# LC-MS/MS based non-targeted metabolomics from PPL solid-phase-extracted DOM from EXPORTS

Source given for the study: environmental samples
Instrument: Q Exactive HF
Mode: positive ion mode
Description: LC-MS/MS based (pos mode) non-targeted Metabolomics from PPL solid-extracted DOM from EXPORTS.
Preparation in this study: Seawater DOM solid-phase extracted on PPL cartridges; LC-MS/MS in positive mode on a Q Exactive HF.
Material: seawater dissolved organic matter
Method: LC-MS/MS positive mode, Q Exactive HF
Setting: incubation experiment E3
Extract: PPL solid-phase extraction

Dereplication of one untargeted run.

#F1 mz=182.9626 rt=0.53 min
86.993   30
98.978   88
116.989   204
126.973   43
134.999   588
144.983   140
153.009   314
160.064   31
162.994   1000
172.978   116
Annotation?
Unassigned.

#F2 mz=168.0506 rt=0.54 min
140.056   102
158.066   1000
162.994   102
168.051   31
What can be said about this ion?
Unassigned.

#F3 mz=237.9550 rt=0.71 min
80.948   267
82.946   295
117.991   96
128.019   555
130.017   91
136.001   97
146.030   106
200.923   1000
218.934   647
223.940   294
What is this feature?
No confident match or formula.

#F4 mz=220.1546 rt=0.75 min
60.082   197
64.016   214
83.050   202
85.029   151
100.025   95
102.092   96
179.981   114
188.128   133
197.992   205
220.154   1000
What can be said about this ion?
Composition C10H22NO4+; not identified further.
Ranked candidates for C10H22NO4 [M]+: 28% COC1OC(C)C(O)C([N+](C)(C)C)C1O; 4% COC1OC(C)C(O)C(O)C1[N+](C)(C)C (in silico); 68% other
Annotated peaks: 60.082 = C3H10N+; 83.050 = C5H7O+; 85.029 = C4H5O2+; 102.092 = C5H12NO+; 188.128 = C9H18NO3+ (CH4O lost); 220.154 = C10H22NO4+ (precursor)

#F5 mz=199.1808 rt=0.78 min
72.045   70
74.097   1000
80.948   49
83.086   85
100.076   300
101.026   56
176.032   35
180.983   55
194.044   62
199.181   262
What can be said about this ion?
Likely formula C11H22N2O ([M+H]+, ion C11H23N2O+). Likely class: Organic carbonic acids and derivatives.
Ranked candidates for C11H22N2O [M+H]+: 20% 3-cyclohexyl-1,1-diethylurea, CCN(CC)C(=O)NC1CCCCC1; 80% other
Annotated peaks: 72.045 = C3H6NO+; 74.097 = C4H12N+; 83.086 = C6H11+; 100.076 = C5H10NO+ (C6H13N lost); 199.181 = C11H23N2O+ (precursor)

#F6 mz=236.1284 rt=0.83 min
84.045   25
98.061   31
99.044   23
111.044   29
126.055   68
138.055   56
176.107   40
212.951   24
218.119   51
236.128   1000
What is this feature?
Composition C13H18NO3+; not identified further.
Annotated peaks: 84.045 = C4H6NO+; 98.061 = C5H8NO+; 99.044 = C5H7O2+; 111.044 = C6H7O2+; 126.055 = C6H8NO2+; 138.055 = C7H8NO2+ (C6H10O lost); 176.107 = C11H14NO+ (C2H4O2 lost); 218.119 = C13H16NO2+ (H2O lost); 236.128 = C13H18NO3+ (precursor)

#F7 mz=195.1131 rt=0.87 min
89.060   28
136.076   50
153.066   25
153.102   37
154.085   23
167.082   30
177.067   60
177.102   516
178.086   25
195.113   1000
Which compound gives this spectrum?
Composition C10H15N2O2+; not identified further.
Ranked candidates for C10H14N2O2 [M+H]+: 11% Laccarin, CC(O)=C1C(O)=NC2C1=NCCC2C; 89% other
Annotated peaks: 136.076 = C8H10NO+ (C2H5NO lost); 153.066 = C7H9N2O2+ (C3H6 lost); 153.102 = C8H13N2O+ (C2H2O lost); 167.082 = C8H11N2O2+ (C2H4 lost); 177.102 = C10H13N2O+ (H2O lost); 178.086 = C10H12NO2+ (NH3 lost); 195.113 = C10H15N2O2+ (precursor)

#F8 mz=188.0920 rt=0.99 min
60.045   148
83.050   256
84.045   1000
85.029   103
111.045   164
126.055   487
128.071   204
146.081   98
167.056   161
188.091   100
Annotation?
Composition C8H14NO4+; not identified further. Likely class: Organooxygen compounds.
Annotated peaks: 60.045 = C2H6NO+; 83.050 = C5H7O+; 84.045 = C4H6NO+; 85.029 = C4H5O2+; 111.045 = C6H7O2+ (C2H7NO2 lost); 126.055 = C6H8NO2+ (C2H6O2 lost); 128.071 = C6H10NO2+ (C2H4O2 lost); 146.081 = C6H12NO3+ (C2H2O lost); 188.091 = C8H14NO4+ (precursor)

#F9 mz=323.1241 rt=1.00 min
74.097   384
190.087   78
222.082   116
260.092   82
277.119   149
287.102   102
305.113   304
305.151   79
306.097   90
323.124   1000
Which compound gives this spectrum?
Composition C15H19N2O6+; not identified further.
Annotated peaks: 74.097 = C4H12N+; 190.087 = C11H12NO2+; 260.092 = C14H14NO4+ (CH5NO2 lost); 277.119 = C14H17N2O4+ (CH2O2 lost); 305.113 = C15H17N2O5+ (H2O lost); 306.097 = C15H16NO6+ (NH3 lost); 323.124 = C15H19N2O6+ (precursor)

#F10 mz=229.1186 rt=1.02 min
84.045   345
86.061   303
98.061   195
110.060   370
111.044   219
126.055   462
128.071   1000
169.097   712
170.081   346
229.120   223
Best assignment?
Composition C10H17N2O4+; not identified further.
Ranked candidates for C10H18N2O5 [M+H-H2O]+: 7% CC(=O)NC1C(O)OC(C)C(O)C1NC(C)=O; 5% 2,4-diacetamido-2,4,6-trideoxy-altrose, CC(=O)NC1C(C)OC(O)C(NC(C)=O)C1O; 88% other
Annotated peaks: 84.045 = C4H6NO+; 86.061 = C4H8NO+; 98.061 = C5H8NO+; 110.060 = C6H8NO+; 111.044 = C6H7O2+; 126.055 = C6H8NO2+; 128.071 = C6H10NO2+; 169.097 = C8H13N2O2+ (C2H4O2 lost); 170.081 = C8H12NO3+ (C2H5NO lost); 229.120 = C10H17N2O4+ (precursor)

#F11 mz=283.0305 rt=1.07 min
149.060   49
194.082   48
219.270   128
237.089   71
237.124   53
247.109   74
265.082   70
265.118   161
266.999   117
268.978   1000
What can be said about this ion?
Not annotated.

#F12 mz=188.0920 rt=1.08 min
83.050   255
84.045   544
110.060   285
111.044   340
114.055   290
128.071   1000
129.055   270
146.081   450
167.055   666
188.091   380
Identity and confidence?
Composition C8H14NO4+; not identified further.
Ranked candidates for C8H15NO5 [M+H-H2O]+: 30% 2-(Acetylamino)-2,6-Dideoxy-Alpha-Galactopyranose, CC(=O)NC1C(O)OC(C)C(O)C1O; 17% 3-acetamido-3,6-dideoxy-glucose, CC(=O)NC1C(O)C(C)OC(O)C1O; 53% other
Annotated peaks: 83.050 = C5H7O+; 84.045 = C4H6NO+; 110.060 = C6H8NO+ (C2H6O3 lost); 111.044 = C6H7O2+ (C2H7NO2 lost); 114.055 = C5H8NO2+ (C3H6O2 lost); 128.071 = C6H10NO2+ (C2H4O2 lost); 129.055 = C6H9O3+ (C2H5NO lost); 146.081 = C6H12NO3+ (C2H2O lost); 188.091 = C8H14NO4+ (precursor)

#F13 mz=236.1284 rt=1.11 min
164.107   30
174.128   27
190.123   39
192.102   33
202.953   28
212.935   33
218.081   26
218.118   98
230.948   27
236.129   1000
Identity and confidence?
Composition C13H18NO3+; not identified further.
Annotated peaks: 164.107 = C10H14NO+ (C3H4O2 lost); 174.128 = C12H16N+ (CH2O3 lost); 190.123 = C12H16NO+ (CH2O2 lost); 192.102 = C11H14NO2+ (C2H4O lost); 218.118 = C13H16NO2+ (H2O lost); 236.129 = C13H18NO3+ (precursor)

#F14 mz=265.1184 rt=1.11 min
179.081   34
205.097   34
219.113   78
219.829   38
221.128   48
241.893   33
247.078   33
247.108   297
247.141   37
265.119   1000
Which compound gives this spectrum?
Composition C13H17N2O4+; not identified further.
Annotated peaks: 179.081 = C9H11N2O2+ (C4H6O2 lost); 205.097 = C11H13N2O2+ (C2H4O2 lost); 219.113 = C12H15N2O2+ (CH2O2 lost); 247.108 = C13H15N2O3+ (H2O lost); 265.119 = C13H17N2O4+ (precursor)

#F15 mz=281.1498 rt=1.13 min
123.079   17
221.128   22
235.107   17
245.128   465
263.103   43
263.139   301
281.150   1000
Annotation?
Composition C14H21N2O4+; not identified further.
Ranked candidates for C14H20N2O4 [M+H]+: 16% NCCCC(NC(Cc1ccccc1)C(=O)O)C(=O)O; 9% 2,5-bis(propylamino)terephthalic acid, CCCNc1cc(C(=O)O)c(NCCC)cc1C(=O)O; 75% other
Annotated peaks: 245.128 = C14H17N2O2+ (2 H2O lost); 281.150 = C14H21N2O4+ (precursor)

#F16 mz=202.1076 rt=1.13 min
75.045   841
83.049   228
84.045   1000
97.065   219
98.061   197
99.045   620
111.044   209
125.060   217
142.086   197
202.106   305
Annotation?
Composition C9H16NO4+; not identified further.
Annotated peaks: 75.045 = C3H7O2+; 83.049 = C5H7O+; 84.045 = C4H6NO+; 97.065 = C6H9O+; 98.061 = C5H8NO+; 99.045 = C5H7O2+; 111.044 = C6H7O2+ (C3H9NO2 lost); 125.060 = C7H9O2+ (C2H7NO2 lost); 142.086 = C7H12NO2+ (C2H4O2 lost); 202.106 = C9H16NO4+ (precursor)

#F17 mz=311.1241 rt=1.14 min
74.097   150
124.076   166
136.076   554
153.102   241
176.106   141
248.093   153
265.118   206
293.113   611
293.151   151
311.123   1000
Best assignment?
Likely formula C14H18N2O6 ([M+H]+, ion C14H19N2O6+). Likely class: Carboxylic acids and derivatives.
Annotated peaks: 74.097 = C4H12N+; 124.076 = C7H10NO+; 136.076 = C8H10NO+; 153.102 = C8H13N2O+; 248.093 = C13H14NO4+ (CH5NO2 lost); 293.113 = C14H17N2O5+ (H2O lost); 311.123 = C14H19N2O6+ (precursor)

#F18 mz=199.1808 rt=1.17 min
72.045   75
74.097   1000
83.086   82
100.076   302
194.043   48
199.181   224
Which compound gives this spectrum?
Likely formula C11H22N2O ([M+H]+, ion C11H23N2O+). Likely class: Organic carbonic acids and derivatives.
Ranked candidates for C11H22N2O [M+H]+: 20% 3-cyclohexyl-1,1-diethylurea, CCN(CC)C(=O)NC1CCCCC1; 80% other
Annotated peaks: 72.045 = C3H6NO+; 74.097 = C4H12N+; 83.086 = C6H11+; 100.076 = C5H10NO+ (C6H13N lost); 199.181 = C11H23N2O+ (precursor)

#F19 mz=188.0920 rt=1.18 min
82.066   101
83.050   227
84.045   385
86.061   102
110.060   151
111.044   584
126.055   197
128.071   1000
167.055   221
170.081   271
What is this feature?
Composition C8H14NO4+; not identified further. Likely class: Organooxygen compounds. May be an in-source fragment.
Annotated peaks: 82.066 = C5H8N+; 83.050 = C5H7O+; 84.045 = C4H6NO+; 86.061 = C4H8NO+; 110.060 = C6H8NO+ (C2H6O3 lost); 111.044 = C6H7O2+ (C2H7NO2 lost); 126.055 = C6H8NO2+ (C2H6O2 lost); 128.071 = C6H10NO2+ (C2H4O2 lost); 170.081 = C8H12NO3+ (H2O lost)

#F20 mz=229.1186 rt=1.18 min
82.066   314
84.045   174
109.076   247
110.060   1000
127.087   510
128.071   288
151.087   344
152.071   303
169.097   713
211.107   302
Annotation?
Composition C10H17N2O4+; not identified further.
Ranked candidates for C10H18N2O5 [M+H-H2O]+: 5% CC(=O)NC1C(O)OC(C)C(O)C1NC(C)=O; 5% 2,4-diacetamido-2,4,6-trideoxy-altrose, CC(=O)NC1C(C)OC(O)C(NC(C)=O)C1O; 90% other
Annotated peaks: 82.066 = C5H8N+; 84.045 = C4H6NO+; 109.076 = C6H9N2+; 110.060 = C6H8NO+; 127.087 = C6H11N2O+; 128.071 = C6H10NO2+; 151.087 = C8H11N2O+ (C2H6O3 lost); 152.071 = C8H10NO2+ (C2H7NO2 lost); 169.097 = C8H13N2O2+ (C2H4O2 lost)
